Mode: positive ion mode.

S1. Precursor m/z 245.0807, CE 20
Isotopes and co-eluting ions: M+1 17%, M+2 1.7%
115.0537 (2751) <C9H7+ (C5H6O4 lost)>; 116.0582 (1238); 119.0498 (7163) <C8H7O+ (C6H6O3 lost)>; 127.0533 (2137) <C10H7+ (C4H6O4 lost)>
128.0617 (5039) <C10H8+•>; 129.0716 (1840); 139.0588 (1606); 143.0513 (1573)
147.0450 (10000) <C9H7O2+ (C5H6O2 lost)>; 148.0484 (1578); 157.0651 (6528) <C11H9O+ (C3H4O3 lost)>; 158.0681 (1664)
168.0567 (1753) <C12H8O+•>; 184.0513 (2448) <C12H8O2+•>; 185.0596 (1345) <C12H9O2+ (C2H4O2 lost)>; 203.0627 (2812)
217.0843 (1353); 217.0971 (1709)
Best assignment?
Likely formula C14H12O4 ([M+H]+, ion C14H13O4+). Class: Kavalactones. Confidence 0.97. Observed at 20 s.
Structure candidates for C14H12O4 [M+H]+, most likely first: 6-[(E)-2-(4-hydroxyphenyl)ethenyl]-4-methoxypyran-2-one, COc1cc(C=Cc2ccc(O)cc2)oc(=O)c1 9%; 6-[2-(3-hydroxyphenyl)ethenyl]-4-methoxypyran-2-one, COc1cc(C=Cc2cccc(O)c2)oc(=O)c1 6%; COc1cc(O)cc(C=Cc2cccc(=O)o2)c1 (in silico) 3%; not listed 82%

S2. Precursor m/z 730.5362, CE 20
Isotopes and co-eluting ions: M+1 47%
125.0045 (243); 184.0743 (10000) <C5H15NO4P+>; 730.5402 (1382) <precursor>
Which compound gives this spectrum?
Likely formula C40H76NO8P ([M+H]+, ion C40H77NO8P+). Class: Glycerophospholipids. Confidence 0.94. Observed at 232 s.

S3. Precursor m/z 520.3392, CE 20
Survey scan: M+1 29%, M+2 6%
104.1086 (6323); 105.1117 (380); 125.0011 (1412); 166.0634 (364) <C5H13NO3P+>
184.0748 (10000) <C12H10NO+>; 185.0779 (681); 502.3317 (817) <C26H49NO6P+ (H2O lost)>; 503.3332 (232)
520.3438 (1680) <precursor>
What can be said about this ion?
C26H50NO7P, seen as [M+H]+: LPC 18:2. (lysophosphatidylcholine). Observed at 101 s.

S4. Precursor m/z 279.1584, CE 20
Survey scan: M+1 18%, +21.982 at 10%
111.1197 (439); 123.1205 (318); 148.9730 (361); 149.0020 (914)
149.0237 (10000) <C8H5O3+ (C8H18O lost)>; 150.0255 (532); 150.0336 (372); 153.0969 (319)
201.0378 (216); 258.1283 (204)
Which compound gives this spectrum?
Likely formula C16H22O4 ([M+H]+, ion C16H23O4+). Class: Benzene and substituted derivatives. Confidence 0.90. Observed at 78 s.
Structure candidates for C16H22O4 [M+H]+, most likely first: Dibutyl phthalate, CCCCOC(=O)c1ccccc1C(=O)OCCCC 26%; Octyl hydrogen phthalate, CCCCCCCCOC(=O)c1ccccc1C(=O)O 5%; Diisobutyl phthalate, CC(C)COC(=O)c1ccccc1C(=O)OCC(C)C 5%; Butyl isobutyl phthalate, CCCCOC(=O)c1ccccc1C(=O)OCC(C)C 4%; not listed 60%

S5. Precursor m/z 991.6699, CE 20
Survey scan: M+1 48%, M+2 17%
104.1062 (2671) <C5H14NO+>; 184.0778 (2905); 478.3313 (811); 479.3160 (249)
479.3392 (317); 496.2900 (254); 496.3403 (8833); 497.3425 (2722)
575.6386 (298); 991.6741 (10000) <precursor>
Which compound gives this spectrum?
Ion formula C48H101N2O14P2+; adduct and structure open. Class: Glycerophospholipids. Confidence 0.98. Observed at 114 s.

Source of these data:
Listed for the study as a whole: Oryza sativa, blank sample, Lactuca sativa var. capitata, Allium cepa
MS platform: Waters Xevo G2 Q-Tof
Run details: organism: Oryza rufipogon; strain: W1866; biomaterial provider: National BioResource Project; tissue: caryopsis
Project: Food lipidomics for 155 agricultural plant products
